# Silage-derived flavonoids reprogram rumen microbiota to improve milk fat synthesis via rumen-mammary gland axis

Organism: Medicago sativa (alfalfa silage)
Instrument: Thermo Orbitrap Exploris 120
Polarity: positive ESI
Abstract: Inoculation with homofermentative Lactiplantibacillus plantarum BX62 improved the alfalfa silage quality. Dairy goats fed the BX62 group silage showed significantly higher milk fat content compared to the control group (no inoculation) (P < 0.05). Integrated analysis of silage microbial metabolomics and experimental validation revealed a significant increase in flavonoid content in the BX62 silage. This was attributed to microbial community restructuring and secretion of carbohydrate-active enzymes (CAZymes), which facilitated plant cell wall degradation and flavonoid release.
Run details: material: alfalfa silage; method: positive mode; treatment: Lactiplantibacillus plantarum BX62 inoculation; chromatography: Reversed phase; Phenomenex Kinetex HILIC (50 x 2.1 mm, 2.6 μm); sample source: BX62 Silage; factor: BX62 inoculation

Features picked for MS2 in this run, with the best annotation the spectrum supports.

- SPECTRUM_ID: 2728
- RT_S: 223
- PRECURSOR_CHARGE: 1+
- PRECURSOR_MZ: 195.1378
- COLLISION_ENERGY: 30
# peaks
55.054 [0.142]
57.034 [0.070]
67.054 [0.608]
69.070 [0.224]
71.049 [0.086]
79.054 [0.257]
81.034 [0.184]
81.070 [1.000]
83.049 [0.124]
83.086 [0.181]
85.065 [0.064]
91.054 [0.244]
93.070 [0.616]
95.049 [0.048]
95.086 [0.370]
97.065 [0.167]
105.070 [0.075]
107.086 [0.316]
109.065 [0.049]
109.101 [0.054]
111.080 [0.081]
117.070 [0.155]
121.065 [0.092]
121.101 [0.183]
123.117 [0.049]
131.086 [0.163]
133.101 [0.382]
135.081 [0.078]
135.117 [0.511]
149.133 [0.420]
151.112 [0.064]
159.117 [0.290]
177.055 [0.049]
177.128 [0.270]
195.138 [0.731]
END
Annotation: The ion is C12H19O2+. Confidence 1.00.
Assigned peaks: m/z 195.138 C12H19O2+ precursor | m/z 177.128 C12H17O+ (H2O lost) | m/z 159.117 C12H15+ (2 H2O lost) | m/z 151.112 C10H15O+ (C2H4O lost) | m/z 149.133 C11H17+ (CH2O2 lost) | m/z 135.117 C10H15+ (C2H4O2 lost) | m/z 135.081 C9H11O+ (C3H8O lost) | m/z 133.101 C10H13+ (C2H6O2 lost) | m/z 131.086 C10H11+ (C2H8O2 lost) | m/z 123.117 C9H15+ (C3H4O2 lost) | m/z 121.101 C9H13+ (C3H6O2 lost) | m/z 121.065 C8H9O+ (C4H10O lost) | m/z 117.070 C9H9+ (C3H10O2 lost) | m/z 111.080 C7H11O+ (C5H8O lost) | m/z 109.101 C8H13+ (C4H6O2 lost) | m/z 109.065 C7H9O+ (C5H10O lost) | m/z 107.086 C8H11+ (C4H8O2 lost) | m/z 105.070 C8H9+ (C4H10O2 lost) | m/z 97.065 C6H9O+ (C6H10O lost) | m/z 95.086 C7H11+ | m/z 95.049 C6H7O+ | m/z 93.070 C7H9+ | m/z 91.054 C7H7+ | m/z 85.065 C5H9O+ | m/z 83.086 C6H11+ | m/z 83.049 C5H7O+ | m/z 81.070 C6H9+ | m/z 81.034 C5H5O+ | m/z 79.054 C6H7+ | m/z 71.049 C4H7O+ | m/z 69.070 C5H9+ | m/z 67.054 C5H7+ | m/z 57.034 C3H5O+ | m/z 55.054 C4H7+

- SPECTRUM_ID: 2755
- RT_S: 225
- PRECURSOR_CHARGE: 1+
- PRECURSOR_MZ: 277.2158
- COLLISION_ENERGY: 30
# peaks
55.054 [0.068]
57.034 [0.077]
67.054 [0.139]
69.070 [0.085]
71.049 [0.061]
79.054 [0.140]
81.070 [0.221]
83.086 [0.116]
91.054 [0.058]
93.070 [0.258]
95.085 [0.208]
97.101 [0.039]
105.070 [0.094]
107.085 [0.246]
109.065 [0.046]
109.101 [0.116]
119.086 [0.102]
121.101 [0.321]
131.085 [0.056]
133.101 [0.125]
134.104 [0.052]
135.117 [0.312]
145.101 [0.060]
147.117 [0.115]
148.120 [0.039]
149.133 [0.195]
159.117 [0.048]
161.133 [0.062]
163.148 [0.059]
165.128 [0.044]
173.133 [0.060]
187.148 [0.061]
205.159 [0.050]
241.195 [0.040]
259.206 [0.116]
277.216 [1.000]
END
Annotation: The ion is C18H29O2+. Confidence 1.00.
Assigned peaks: m/z 277.216 C18H29O2+ precursor | m/z 259.206 C18H27O+ (H2O lost) | m/z 241.195 C18H25+ (2 H2O lost) | m/z 205.159 C14H21O+ (C4H8O lost) | m/z 187.148 C14H19+ (C4H10O2 lost) | m/z 173.133 C13H17+ | m/z 165.128 C11H17O+ | m/z 163.148 C12H19+ | m/z 161.133 C12H17+ | m/z 159.117 C12H15+ | m/z 149.133 C11H17+ | m/z 147.117 C11H15+ | m/z 145.101 C11H13+ | m/z 135.117 C10H15+ | m/z 133.101 C10H13+ | m/z 131.085 C10H11+ | m/z 121.101 C9H13+ | m/z 119.086 C9H11+ | m/z 109.101 C8H13+ | m/z 109.065 C7H9O+ | m/z 107.085 C8H11+ | m/z 105.070 C8H9+ | m/z 97.101 C7H13+ | m/z 95.085 C7H11+ | m/z 93.070 C7H9+ | m/z 91.054 C7H7+ | m/z 83.086 C6H11+ | m/z 81.070 C6H9+ | m/z 79.054 C6H7+ | m/z 71.049 C4H7O+ | m/z 69.070 C5H9+ | m/z 67.054 C5H7+ | m/z 57.034 C3H5O+ | m/z 55.054 C4H7+

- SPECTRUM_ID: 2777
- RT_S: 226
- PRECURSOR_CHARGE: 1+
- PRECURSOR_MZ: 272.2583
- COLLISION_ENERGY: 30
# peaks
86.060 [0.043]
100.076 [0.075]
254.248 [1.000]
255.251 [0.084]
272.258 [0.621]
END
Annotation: C16H34NO2+; most likely C16H33NO2 as [M+H]+. No structure assigned. Confidence 0.81.
Assigned peaks: m/z 272.258 C16H34NO2+ precursor | m/z 254.248 C16H32NO+ (H2O lost) | m/z 100.076 C5H10NO+ | m/z 86.060 C4H8NO+
Structure candidates for C16H33NO2 [M+H]+, most likely first: CCCCCCCCCCCCN1CCOC(O)C1 (in silico) 0.11 | none of these 0.89

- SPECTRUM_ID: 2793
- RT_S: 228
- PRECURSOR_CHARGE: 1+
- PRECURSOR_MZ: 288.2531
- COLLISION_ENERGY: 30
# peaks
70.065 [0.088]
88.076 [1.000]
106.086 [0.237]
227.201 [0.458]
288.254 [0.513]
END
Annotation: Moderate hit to Lauryl diethanolamide, C(CCCCCCCC)CCC(=O)N(CCO)CCO; C16H33NO3 as [M+H]+. The formula is firmer than the structure. The spectrum does not place double bonds or branches. Belongs to Lipids and lipid-like molecules / Fatty Acyls.
Assigned peaks: m/z 288.254 C16H34NO3+ precursor | m/z 227.201 C14H27O2+ (C2H7NO lost) | m/z 106.086 C4H12NO2+ | m/z 88.076 C4H10NO+ | m/z 70.065 C4H8N+

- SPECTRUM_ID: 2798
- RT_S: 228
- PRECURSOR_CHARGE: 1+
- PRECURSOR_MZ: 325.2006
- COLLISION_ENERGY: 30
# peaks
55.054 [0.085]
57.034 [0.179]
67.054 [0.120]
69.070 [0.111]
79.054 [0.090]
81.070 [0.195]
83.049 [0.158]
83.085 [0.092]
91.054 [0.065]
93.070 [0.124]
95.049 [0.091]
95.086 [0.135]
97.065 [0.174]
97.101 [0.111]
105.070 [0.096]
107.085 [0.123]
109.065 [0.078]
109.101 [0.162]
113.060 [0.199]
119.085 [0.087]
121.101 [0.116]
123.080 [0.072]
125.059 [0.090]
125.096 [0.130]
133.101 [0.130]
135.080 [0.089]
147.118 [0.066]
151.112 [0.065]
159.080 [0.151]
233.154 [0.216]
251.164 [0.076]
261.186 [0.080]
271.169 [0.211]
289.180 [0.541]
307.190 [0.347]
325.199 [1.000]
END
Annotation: Unknown.

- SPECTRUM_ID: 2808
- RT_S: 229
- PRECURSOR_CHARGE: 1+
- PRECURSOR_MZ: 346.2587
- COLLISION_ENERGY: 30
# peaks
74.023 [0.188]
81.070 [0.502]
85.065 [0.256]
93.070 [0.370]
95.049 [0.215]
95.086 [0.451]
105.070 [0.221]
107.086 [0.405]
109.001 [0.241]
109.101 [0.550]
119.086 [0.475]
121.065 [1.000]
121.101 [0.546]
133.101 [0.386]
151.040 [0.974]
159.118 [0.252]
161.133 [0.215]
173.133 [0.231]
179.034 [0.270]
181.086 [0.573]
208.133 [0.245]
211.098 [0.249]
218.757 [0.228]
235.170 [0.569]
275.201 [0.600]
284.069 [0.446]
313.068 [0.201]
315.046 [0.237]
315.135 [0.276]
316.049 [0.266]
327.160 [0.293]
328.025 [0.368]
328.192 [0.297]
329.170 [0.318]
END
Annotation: The ion is C18H36NO5+. Confidence 1.00.
Assigned peaks: m/z 275.201 C18H27O2+ (H9NO3 lost) | m/z 235.170 C15H23O2+ | m/z 181.086 C10H13O3+ | m/z 173.133 C13H17+ | m/z 161.133 C12H17+ | m/z 159.118 C12H15+ | m/z 151.040 C8H7O3+ | m/z 133.101 C10H13+ | m/z 121.101 C9H13+ | m/z 121.065 C8H9O+ | m/z 119.086 C9H11+ | m/z 109.101 C8H13+ | m/z 107.086 C8H11+ | m/z 105.070 C8H9+ | m/z 95.086 C7H11+ | m/z 95.049 C6H7O+ | m/z 93.070 C7H9+ | m/z 85.065 C5H9O+ | m/z 81.070 C6H9+

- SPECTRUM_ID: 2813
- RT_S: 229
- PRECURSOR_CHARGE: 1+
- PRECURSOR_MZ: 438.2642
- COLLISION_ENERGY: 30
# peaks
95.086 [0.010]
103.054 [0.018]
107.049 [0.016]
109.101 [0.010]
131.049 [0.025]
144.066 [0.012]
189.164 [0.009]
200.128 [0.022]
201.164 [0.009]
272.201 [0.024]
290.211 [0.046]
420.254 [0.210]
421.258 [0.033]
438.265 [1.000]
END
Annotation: Best ion formula, uncertain: C27H36NO4+. Confidence 0.50.
Assigned peaks: m/z 438.265 C27H36NO4+ precursor | m/z 420.254 C27H34NO3+ (H2O lost) | m/z 290.211 C18H28NO2+ | m/z 272.201 C18H26NO+ | m/z 201.164 C15H21+ | m/z 200.128 C10H18NO3+ | m/z 189.164 C14H21+ | m/z 144.066 C6H10NO3+ | m/z 131.049 C9H7O+ | m/z 109.101 C8H13+ | m/z 107.049 C7H7O+ | m/z 103.054 C8H7+ | m/z 95.086 C7H11+

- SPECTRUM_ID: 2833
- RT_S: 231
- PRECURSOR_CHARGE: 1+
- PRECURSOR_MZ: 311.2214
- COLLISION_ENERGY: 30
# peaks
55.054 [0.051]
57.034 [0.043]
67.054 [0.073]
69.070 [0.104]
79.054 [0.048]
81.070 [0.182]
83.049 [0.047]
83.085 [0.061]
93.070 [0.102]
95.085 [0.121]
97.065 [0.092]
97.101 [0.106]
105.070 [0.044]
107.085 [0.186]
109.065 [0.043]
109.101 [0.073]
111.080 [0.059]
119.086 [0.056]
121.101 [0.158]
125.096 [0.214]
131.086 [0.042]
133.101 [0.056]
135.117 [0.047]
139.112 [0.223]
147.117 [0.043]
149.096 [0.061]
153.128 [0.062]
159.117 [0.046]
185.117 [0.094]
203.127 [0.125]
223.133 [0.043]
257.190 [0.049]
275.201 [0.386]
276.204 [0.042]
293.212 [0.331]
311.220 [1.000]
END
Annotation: No confident match or formula.

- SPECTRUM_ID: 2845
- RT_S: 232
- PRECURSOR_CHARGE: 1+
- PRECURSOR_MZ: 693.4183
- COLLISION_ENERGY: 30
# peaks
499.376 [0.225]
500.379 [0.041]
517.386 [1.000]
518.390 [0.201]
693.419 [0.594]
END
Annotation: C36H62NaO11+; most likely C36H62O11 as [M+Na]+. No structure assigned. Confidence 0.94.
Assigned peaks: m/z 693.419 C36H62NaO11+ precursor | m/z 517.386 C30H54NaO5+ | m/z 499.376 C30H52NaO4+

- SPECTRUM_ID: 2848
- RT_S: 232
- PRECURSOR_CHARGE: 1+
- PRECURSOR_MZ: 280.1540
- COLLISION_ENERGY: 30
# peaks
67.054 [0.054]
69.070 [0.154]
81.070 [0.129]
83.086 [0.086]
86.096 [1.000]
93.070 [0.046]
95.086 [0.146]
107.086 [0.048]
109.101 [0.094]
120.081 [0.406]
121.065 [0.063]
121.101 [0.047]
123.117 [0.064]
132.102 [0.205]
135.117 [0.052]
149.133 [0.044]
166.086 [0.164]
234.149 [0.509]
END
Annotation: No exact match. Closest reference: Phe-C6:0, CCCCCC(=O)NC(Cc1ccccc1)C(=O)O ([M+H]+ 264.1594), shifted by +15.9949 (+O). So [M+H]+ of C15H21NO4. Treat the relationship as a lead only.
Assigned peaks: m/z 234.149 C14H20NO2+ (CH2O2 lost) | m/z 166.086 C9H12NO2+ | m/z 149.133 C11H17+ | m/z 135.117 C10H15+ | m/z 132.102 C6H14NO2+ | m/z 123.117 C9H15+ | m/z 121.101 C9H13+ | m/z 121.065 C8H9O+ | m/z 120.081 C8H10N+ | m/z 109.101 C8H13+ | m/z 107.086 C8H11+ | m/z 95.086 C7H11+ | m/z 93.070 C7H9+ | m/z 86.096 C5H12N+ | m/z 83.086 C6H11+ | m/z 81.070 C6H9+ | m/z 69.070 C5H9+

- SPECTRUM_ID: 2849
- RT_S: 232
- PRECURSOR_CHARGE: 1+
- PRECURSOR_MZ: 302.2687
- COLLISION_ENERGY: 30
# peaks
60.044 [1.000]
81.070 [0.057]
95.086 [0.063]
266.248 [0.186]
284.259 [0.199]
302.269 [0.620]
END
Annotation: C17H36NO3+; most likely C17H35NO3 as [M+H]+. No structure assigned. Confidence 0.96.
Assigned peaks: m/z 302.269 C17H36NO3+ precursor | m/z 284.259 C17H34NO2+ (H2O lost) | m/z 266.248 C17H32NO+ (2 H2O lost) | m/z 95.086 C7H11+ | m/z 81.070 C6H9+ | m/z 60.044 C2H6NO+

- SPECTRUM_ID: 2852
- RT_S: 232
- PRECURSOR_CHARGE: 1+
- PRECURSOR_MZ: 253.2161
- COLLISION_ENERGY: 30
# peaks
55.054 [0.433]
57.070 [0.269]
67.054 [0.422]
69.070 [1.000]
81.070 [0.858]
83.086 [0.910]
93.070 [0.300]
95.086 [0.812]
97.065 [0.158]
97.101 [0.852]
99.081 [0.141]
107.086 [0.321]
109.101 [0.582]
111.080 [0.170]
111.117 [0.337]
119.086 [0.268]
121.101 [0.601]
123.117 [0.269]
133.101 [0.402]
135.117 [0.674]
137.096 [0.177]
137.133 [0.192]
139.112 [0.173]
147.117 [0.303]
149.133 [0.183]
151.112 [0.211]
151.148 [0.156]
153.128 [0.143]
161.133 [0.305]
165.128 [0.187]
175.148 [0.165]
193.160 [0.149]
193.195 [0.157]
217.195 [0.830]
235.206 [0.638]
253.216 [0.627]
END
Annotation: The ion is C16H29O2+. Class: Fatty Acyls. Confidence 1.00.
Assigned peaks: m/z 253.216 C16H29O2+ precursor | m/z 235.206 C16H27O+ (H2O lost) | m/z 217.195 C16H25+ (2 H2O lost) | m/z 193.195 C14H25+ (C2H4O2 lost) | m/z 193.160 C13H21O+ (C3H8O lost) | m/z 175.148 C13H19+ (C3H10O2 lost) | m/z 165.128 C11H17O+ (C5H12O lost) | m/z 153.128 C10H17O+ | m/z 151.148 C11H19+ | m/z 151.112 C10H15O+ | m/z 149.133 C11H17+ | m/z 139.112 C9H15O+ | m/z 137.133 C10H17+ | m/z 137.096 C9H13O+ | m/z 135.117 C10H15+ | m/z 133.101 C10H13+ | m/z 123.117 C9H15+ | m/z 121.101 C9H13+ | m/z 119.086 C9H11+ | m/z 111.117 C8H15+ | m/z 111.080 C7H11O+ | m/z 109.101 C8H13+ | m/z 107.086 C8H11+ | m/z 99.081 C6H11O+ | m/z 97.101 C7H13+ | m/z 97.065 C6H9O+ | m/z 95.086 C7H11+ | m/z 93.070 C7H9+ | m/z 83.086 C6H11+ | m/z 81.070 C6H9+ | m/z 69.070 C5H9+ | m/z 67.054 C5H7+ | m/z 57.070 C4H9+ | m/z 55.054 C4H7+

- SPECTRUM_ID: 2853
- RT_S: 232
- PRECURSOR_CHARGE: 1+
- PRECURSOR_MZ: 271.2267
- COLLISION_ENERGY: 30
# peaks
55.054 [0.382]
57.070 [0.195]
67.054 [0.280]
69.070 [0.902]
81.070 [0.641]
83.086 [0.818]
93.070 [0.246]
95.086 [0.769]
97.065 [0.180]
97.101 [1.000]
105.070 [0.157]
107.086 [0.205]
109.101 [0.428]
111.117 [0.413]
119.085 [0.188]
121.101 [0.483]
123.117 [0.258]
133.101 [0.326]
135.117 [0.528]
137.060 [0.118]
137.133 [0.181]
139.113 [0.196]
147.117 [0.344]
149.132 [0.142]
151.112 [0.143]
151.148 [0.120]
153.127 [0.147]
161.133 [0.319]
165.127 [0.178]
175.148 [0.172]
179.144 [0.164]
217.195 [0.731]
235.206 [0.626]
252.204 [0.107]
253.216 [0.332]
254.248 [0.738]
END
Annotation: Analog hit: 16-hydroxypalmitic acid | O=C(O)CCCCCCCCCCCCCCCO | [M+H]+ | delta -2.0157 | -H2. Likely C16H30O3, observed as [M+H]+. Likely change: two fewer hydrogens (one more ring or double bond). The link is tentative.
Assigned peaks: m/z 253.216 C16H29O2+ (H2O lost) | m/z 235.206 C16H27O+ (2 H2O lost) | m/z 217.195 C16H25+ (3 H2O lost) | m/z 175.148 C13H19+ (C3H12O3 lost) | m/z 153.127 C10H17O+ | m/z 149.132 C11H17+ | m/z 147.117 C11H15+ | m/z 139.113 C9H15O+ | m/z 137.133 C10H17+ | m/z 135.117 C10H15+ | m/z 133.101 C10H13+ | m/z 123.117 C9H15+ | m/z 121.101 C9H13+ | m/z 119.085 C9H11+ | m/z 111.117 C8H15+ | m/z 109.101 C8H13+ | m/z 107.086 C8H11+ | m/z 105.070 C8H9+ | m/z 97.101 C7H13+ | m/z 97.065 C6H9O+ | m/z 95.086 C7H11+ | m/z 93.070 C7H9+ | m/z 83.086 C6H11+ | m/z 81.070 C6H9+ | m/z 69.070 C5H9+ | m/z 67.054 C5H7+ | m/z 57.070 C4H9+ | m/z 55.054 C4H7+

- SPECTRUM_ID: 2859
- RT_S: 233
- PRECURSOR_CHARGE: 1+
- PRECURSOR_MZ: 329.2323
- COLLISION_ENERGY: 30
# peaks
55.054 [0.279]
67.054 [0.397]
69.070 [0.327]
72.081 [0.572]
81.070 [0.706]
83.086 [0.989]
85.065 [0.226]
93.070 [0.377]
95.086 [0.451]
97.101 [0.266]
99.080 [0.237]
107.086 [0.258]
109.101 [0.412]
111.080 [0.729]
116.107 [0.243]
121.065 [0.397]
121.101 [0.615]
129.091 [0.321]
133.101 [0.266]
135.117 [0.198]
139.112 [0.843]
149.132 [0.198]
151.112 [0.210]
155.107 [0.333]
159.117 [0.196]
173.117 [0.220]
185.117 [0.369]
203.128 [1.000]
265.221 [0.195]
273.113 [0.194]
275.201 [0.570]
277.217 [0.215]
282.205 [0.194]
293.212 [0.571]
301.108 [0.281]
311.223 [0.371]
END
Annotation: The ion is C18H33O5+. Confidence 0.96.
Assigned peaks: m/z 311.223 C18H31O4+ (H2O lost) | m/z 293.212 C18H29O3+ (2 H2O lost) | m/z 275.201 C18H27O2+ (3 H2O lost) | m/z 203.128 C10H19O4+ | m/z 185.117 C10H17O3+ | m/z 173.117 C9H17O3+ | m/z 159.117 C12H15+ | m/z 155.107 C9H15O2+ | m/z 151.112 C10H15O+ | m/z 149.132 C11H17+ | m/z 139.112 C9H15O+ | m/z 135.117 C10H15+ | m/z 133.101 C10H13+ | m/z 129.091 C7H13O2+ | m/z 121.101 C9H13+ | m/z 121.065 C8H9O+ | m/z 111.080 C7H11O+ | m/z 109.101 C8H13+ | m/z 107.086 C8H11+ | m/z 99.080 C6H11O+ | m/z 97.101 C7H13+ | m/z 95.086 C7H11+ | m/z 93.070 C7H9+ | m/z 85.065 C5H9O+ | m/z 83.086 C6H11+ | m/z 81.070 C6H9+ | m/z 69.070 C5H9+ | m/z 67.054 C5H7+ | m/z 55.054 C4H7+

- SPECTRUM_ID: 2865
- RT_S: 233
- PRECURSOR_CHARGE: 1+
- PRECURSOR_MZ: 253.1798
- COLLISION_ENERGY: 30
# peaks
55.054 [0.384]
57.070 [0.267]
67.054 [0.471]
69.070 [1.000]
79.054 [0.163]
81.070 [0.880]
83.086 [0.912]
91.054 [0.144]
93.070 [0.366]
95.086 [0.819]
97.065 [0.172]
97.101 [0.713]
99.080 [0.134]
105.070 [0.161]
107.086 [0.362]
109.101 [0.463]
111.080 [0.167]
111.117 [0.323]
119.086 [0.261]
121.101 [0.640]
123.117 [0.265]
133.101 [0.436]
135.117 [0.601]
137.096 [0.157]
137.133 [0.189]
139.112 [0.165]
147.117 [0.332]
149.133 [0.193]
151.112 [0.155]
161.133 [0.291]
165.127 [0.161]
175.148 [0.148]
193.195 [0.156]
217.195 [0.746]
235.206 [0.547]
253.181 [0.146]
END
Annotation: The ion is C15H25O3+. Confidence 0.99.
Assigned peaks: m/z 253.181 C15H25O3+ precursor | m/z 175.148 C13H19+ (C2H6O3 lost) | m/z 165.127 C11H17O+ (C4H8O2 lost) | m/z 161.133 C12H17+ (C3H8O3 lost) | m/z 151.112 C10H15O+ | m/z 149.133 C11H17+ | m/z 147.117 C11H15+ | m/z 139.112 C9H15O+ | m/z 137.133 C10H17+ | m/z 137.096 C9H13O+ | m/z 135.117 C10H15+ | m/z 133.101 C10H13+ | m/z 123.117 C9H15+ | m/z 121.101 C9H13+ | m/z 119.086 C9H11+ | m/z 111.117 C8H15+ | m/z 111.080 C7H11O+ | m/z 109.101 C8H13+ | m/z 107.086 C8H11+ | m/z 105.070 C8H9+ | m/z 99.080 C6H11O+ | m/z 97.101 C7H13+ | m/z 97.065 C6H9O+ | m/z 95.086 C7H11+ | m/z 93.070 C7H9+ | m/z 91.054 C7H7+ | m/z 83.086 C6H11+ | m/z 81.070 C6H9+ | m/z 79.054 C6H7+ | m/z 69.070 C5H9+ | m/z 67.054 C5H7+ | m/z 57.070 C4H9+ | m/z 55.054 C4H7+

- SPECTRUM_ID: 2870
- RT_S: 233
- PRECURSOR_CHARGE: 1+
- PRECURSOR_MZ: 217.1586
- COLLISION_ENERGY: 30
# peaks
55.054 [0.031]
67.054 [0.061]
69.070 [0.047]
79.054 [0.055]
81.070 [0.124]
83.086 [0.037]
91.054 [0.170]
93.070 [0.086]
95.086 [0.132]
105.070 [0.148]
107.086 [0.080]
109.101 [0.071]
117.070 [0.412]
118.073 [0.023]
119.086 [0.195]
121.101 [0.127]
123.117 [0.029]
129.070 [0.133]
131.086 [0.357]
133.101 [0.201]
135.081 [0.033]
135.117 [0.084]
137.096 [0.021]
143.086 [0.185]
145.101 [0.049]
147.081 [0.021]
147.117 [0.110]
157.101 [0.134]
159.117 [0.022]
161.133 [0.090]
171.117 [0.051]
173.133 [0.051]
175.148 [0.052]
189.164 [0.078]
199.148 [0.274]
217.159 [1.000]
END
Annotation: The ion is C15H21O+. Confidence 1.00.
Assigned peaks: m/z 217.159 C15H21O+ precursor | m/z 199.148 C15H19+ (H2O lost) | m/z 189.164 C14H21+ (CO lost) | m/z 175.148 C13H19+ (C2H2O lost) | m/z 173.133 C13H17+ (C2H4O lost) | m/z 171.117 C13H15+ (C2H6O lost) | m/z 161.133 C12H17+ (C3H4O lost) | m/z 159.117 C12H15+ (C3H6O lost) | m/z 157.101 C12H13+ (C3H8O lost) | m/z 147.117 C11H15+ (C4H6O lost) | m/z 147.081 C10H11O+ (C5H10 lost) | m/z 145.101 C11H13+ (C4H8O lost) | m/z 143.086 C11H11+ (C4H10O lost) | m/z 137.096 C9H13O+ (C6H8 lost) | m/z 135.117 C10H15+ (C5H6O lost) | m/z 135.081 C9H11O+ (C6H10 lost) | m/z 133.101 C10H13+ (C5H8O lost) | m/z 131.086 C10H11+ (C5H10O lost) | m/z 129.070 C10H9+ (C5H12O lost) | m/z 123.117 C9H15+ (C6H6O lost) | m/z 121.101 C9H13+ (C6H8O lost) | m/z 119.086 C9H11+ (C6H10O lost) | m/z 117.070 C9H9+ | m/z 109.101 C8H13+ | m/z 107.086 C8H11+ | m/z 105.070 C8H9+ | m/z 95.086 C7H11+ | m/z 93.070 C7H9+ | m/z 91.054 C7H7+ | m/z 83.086 C6H11+ | m/z 81.070 C6H9+ | m/z 79.054 C6H7+ | m/z 69.070 C5H9+ | m/z 67.054 C5H7+ | m/z 55.054 C4H7+

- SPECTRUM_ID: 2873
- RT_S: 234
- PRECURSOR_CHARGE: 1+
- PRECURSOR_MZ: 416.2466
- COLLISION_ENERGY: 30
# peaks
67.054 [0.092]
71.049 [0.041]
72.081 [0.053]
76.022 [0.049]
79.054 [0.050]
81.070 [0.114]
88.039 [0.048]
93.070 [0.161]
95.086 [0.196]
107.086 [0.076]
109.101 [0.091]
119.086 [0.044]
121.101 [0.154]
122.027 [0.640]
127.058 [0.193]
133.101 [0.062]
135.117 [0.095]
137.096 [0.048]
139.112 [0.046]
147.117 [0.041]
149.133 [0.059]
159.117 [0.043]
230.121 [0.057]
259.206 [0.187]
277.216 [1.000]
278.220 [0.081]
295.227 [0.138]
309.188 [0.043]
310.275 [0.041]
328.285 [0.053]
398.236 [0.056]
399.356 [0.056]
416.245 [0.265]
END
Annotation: C21H38NO5S+; most likely C21H37NO5S as [M+H]+. No structure assigned. Confidence 0.93.
Assigned peaks: m/z 416.245 C21H38NO5S+ precursor | m/z 398.236 C21H36NO4S+ (H2O lost) | m/z 328.285 C19H38NO3+ (C2O2S lost) | m/z 310.275 C19H36NO2+ | m/z 309.188 C18H29O2S+ | m/z 295.227 C18H31O3+ | m/z 277.216 C18H29O2+ | m/z 259.206 C18H27O+ | m/z 230.121 C11H20NO2S+ | m/z 159.117 C12H15+ | m/z 149.133 C11H17+ | m/z 147.117 C11H15+ | m/z 139.112 C9H15O+ | m/z 137.096 C9H13O+ | m/z 135.117 C10H15+ | m/z 133.101 C10H13+ | m/z 127.058 C7H11S+ | m/z 122.027 C3H8NO2S+ | m/z 121.101 C9H13+ | m/z 119.086 C9H11+ | m/z 109.101 C8H13+ | m/z 107.086 C8H11+ | m/z 95.086 C7H11+ | m/z 93.070 C7H9+ | m/z 88.039 C3H6NO2+ | m/z 81.070 C6H9+ | m/z 79.054 C6H7+ | m/z 76.022 C2H6NS+ | m/z 72.081 C4H10N+ | m/z 71.049 C4H7O+ | m/z 67.054 C5H7+

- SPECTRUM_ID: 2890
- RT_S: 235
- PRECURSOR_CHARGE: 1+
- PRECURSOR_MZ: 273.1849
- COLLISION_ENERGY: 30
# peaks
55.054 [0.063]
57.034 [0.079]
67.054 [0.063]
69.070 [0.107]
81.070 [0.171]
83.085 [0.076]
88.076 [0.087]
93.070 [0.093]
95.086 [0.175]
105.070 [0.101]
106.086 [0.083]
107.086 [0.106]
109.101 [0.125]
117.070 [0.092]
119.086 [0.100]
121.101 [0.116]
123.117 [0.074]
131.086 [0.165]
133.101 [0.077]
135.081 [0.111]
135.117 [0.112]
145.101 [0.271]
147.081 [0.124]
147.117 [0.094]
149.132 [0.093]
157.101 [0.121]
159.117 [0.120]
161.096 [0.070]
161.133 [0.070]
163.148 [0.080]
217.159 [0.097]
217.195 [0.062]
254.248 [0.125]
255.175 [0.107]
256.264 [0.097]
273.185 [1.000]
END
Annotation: The ion is C18H25O2+. Confidence 1.00.
Assigned peaks: m/z 273.185 C18H25O2+ precursor | m/z 255.175 C18H23O+ (H2O lost) | m/z 217.195 C16H25+ (C2O2 lost) | m/z 217.159 C15H21O+ (C3H4O lost) | m/z 163.148 C12H19+ | m/z 161.133 C12H17+ | m/z 161.096 C11H13O+ | m/z 159.117 C12H15+ | m/z 157.101 C12H13+ | m/z 149.132 C11H17+ | m/z 147.117 C11H15+ | m/z 147.081 C10H11O+ | m/z 145.101 C11H13+ | m/z 135.117 C10H15+ | m/z 135.081 C9H11O+ | m/z 133.101 C10H13+ | m/z 131.086 C10H11+ | m/z 123.117 C9H15+ | m/z 121.101 C9H13+ | m/z 119.086 C9H11+ | m/z 117.070 C9H9+ | m/z 109.101 C8H13+ | m/z 107.086 C8H11+ | m/z 105.070 C8H9+ | m/z 95.086 C7H11+ | m/z 93.070 C7H9+ | m/z 83.085 C6H11+ | m/z 81.070 C6H9+ | m/z 69.070 C5H9+ | m/z 67.054 C5H7+ | m/z 57.034 C3H5O+ | m/z 55.054 C4H7+
